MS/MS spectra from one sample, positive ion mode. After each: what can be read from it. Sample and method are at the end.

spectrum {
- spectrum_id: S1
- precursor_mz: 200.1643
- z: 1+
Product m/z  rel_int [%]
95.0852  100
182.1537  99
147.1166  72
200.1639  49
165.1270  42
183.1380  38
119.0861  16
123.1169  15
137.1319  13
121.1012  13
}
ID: The ion is C11H22NO2+. Retention 24.2 min.

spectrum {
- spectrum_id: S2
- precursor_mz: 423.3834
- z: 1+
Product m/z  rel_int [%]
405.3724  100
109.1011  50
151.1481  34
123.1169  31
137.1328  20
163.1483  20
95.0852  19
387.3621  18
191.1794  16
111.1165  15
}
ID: The ion is C27H51O3+. Retention 25.8 min.

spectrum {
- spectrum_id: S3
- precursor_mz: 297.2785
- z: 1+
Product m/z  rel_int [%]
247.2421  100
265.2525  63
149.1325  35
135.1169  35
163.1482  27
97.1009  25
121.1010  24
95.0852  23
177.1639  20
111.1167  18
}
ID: The ion is C19H37O2+. Likely class: Fatty Acyls. Retention 23.9 min.

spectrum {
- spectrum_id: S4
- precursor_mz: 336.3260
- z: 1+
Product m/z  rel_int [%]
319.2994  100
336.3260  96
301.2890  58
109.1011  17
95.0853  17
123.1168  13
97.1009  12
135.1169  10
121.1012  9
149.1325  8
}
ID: Main product ions: 319.2994 C22H39O+, 301.2890 C22H37+. The ion is C22H42NO+. Retention 24.4 min.

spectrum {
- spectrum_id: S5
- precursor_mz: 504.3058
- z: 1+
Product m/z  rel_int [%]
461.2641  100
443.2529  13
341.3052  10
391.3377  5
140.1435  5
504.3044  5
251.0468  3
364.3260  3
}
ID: Lipid LPE 18:0 (C23H48NO7P, [M+Na]+), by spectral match. Compound class: lysophosphatidylethanolamine. Retention 25.0 min.

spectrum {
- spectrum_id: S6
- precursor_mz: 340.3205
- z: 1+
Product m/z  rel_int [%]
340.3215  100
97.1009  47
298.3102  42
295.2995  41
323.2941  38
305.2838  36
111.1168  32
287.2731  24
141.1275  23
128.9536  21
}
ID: The ion is C21H42NO2+. Retention 21.9 min.

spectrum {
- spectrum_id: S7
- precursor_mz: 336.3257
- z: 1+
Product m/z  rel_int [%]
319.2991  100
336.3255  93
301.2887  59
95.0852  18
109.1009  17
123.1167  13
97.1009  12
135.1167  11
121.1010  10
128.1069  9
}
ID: The ion is C22H42NO+. Retention 20.9 min.

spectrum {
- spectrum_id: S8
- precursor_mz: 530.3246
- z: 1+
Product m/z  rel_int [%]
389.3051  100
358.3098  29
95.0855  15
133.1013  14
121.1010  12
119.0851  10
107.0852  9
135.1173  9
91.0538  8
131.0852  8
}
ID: Fragments are those of a lysophosphatidylethanolamine. Mass fits LPE 22:4, C27H48NO7P, as [M+H]+. Retention 21.4 min.

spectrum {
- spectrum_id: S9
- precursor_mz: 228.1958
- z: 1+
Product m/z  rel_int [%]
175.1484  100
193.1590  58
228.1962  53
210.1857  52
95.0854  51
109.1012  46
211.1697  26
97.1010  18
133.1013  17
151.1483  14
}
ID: The ion is C13H26NO2+. Likely class: Fatty Acyls. Retention 26.9 min.

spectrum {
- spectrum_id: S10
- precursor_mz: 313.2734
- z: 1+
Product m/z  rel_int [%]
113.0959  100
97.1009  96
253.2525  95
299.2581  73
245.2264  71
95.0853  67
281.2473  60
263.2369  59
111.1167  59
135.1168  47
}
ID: The ion is C19H37O3+. Likely class: Fatty Acyls. Retention 23.8 min.

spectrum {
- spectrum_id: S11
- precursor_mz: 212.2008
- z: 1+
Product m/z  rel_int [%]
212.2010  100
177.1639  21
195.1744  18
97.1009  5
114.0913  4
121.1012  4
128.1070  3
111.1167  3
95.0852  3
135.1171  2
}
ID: Assigned ions: 195.1744 C13H23O+, 177.1639 C13H21+. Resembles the [M+H]+ spectrum of delta-Tridecalactone (CCCCCCCCC1CCCC(=O)O1, m/z 213.1849); the precursor differs by +HN -O. So [M+H]+ of C13H25NO. Probably O replaced by NH (such as acid to amide); the site is not known. The scaffold is a hypothesis. Retention 24.6 min.

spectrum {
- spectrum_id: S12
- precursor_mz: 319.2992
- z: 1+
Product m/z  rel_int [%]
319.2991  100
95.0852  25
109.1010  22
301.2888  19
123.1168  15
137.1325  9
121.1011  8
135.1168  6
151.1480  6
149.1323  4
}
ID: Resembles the [M+H-H2O]+ spectrum of FA 18:2 (m/z 263.2369); the precursor differs by +C4H8. Ion formula C22H39O+. Probably C4H8 more (longer chain); the site is not known. Retention 24.5 min.

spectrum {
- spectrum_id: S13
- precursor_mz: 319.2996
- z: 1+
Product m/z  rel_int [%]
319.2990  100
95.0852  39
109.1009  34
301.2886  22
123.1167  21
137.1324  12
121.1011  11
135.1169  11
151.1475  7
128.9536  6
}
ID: Fragments: 109.1009 C8H13+, 95.0852 C7H11+. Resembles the [M+H-H2O]+ spectrum of FA 18:2 (m/z 263.2369); the precursor differs by +C4H8. Ion formula C22H39O+. Suggests C4H8 more (longer chain). The link is tentative. Retention 21.1 min.

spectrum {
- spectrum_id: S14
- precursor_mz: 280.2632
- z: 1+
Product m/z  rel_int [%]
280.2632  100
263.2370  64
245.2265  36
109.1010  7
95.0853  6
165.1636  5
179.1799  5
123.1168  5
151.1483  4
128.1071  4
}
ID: Peaks explained: 263.2370 C18H31O+, 245.2265 C18H29+, 109.1010 C8H13+, 95.0853 C7H11+. The ion is C18H34NO+. Likely class: Fatty Acyls. Retention 22.1 min.

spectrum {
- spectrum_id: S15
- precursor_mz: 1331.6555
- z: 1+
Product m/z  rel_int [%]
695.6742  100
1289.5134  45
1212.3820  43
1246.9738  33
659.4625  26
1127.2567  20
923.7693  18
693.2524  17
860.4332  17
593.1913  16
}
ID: Unknown. Retention 23.7 min.

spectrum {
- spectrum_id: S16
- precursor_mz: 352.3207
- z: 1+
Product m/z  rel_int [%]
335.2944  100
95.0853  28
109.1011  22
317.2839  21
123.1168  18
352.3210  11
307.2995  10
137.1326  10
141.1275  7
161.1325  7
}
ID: The ion is C22H42NO2+. Retention 21.6 min.

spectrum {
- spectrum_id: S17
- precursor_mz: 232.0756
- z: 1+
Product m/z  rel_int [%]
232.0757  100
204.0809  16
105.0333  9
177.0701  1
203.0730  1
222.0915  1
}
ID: The ion is C16H10NO+. Likely class: Benzene and substituted derivatives. Retention 20.8 min.

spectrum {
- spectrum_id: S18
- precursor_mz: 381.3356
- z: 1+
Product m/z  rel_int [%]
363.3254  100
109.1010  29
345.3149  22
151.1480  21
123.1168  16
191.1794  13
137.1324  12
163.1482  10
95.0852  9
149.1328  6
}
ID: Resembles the [M+H]+ spectrum of FA 22:1 (m/z 339.3258); the precursor differs by +C2H2O. Ion C24H45O3+, neutral C24H44O3. The link is tentative. Retention 21.0 min.

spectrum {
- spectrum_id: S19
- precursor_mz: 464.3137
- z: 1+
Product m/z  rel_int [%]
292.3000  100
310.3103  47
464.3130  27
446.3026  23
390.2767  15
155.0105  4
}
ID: Fragment formulas: 446.3026 C23H45NO5P+, 310.3103 C20H40NO+, 292.3000 C20H38N+. [M+H]+ of LPE O-18:2, C23H46NO6P. Retention 23.2 min.

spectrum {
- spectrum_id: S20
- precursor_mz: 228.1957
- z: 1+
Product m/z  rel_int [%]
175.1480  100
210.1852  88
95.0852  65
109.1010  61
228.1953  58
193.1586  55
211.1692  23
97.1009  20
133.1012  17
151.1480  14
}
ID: The ion is C13H26NO2+. Likely class: Fatty Acyls. Retention 21.3 min.

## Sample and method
Sample origin: Homo sapiens
MS platform: LTQ Orbitrap Velos
Run details: method: lipidomics LC-MS/MS, positive mode, HSS T3, LTQ Orbitrap Velos; time: 48 h; treatment: mock infection (no virus); material: primary lung fibroblasts
Data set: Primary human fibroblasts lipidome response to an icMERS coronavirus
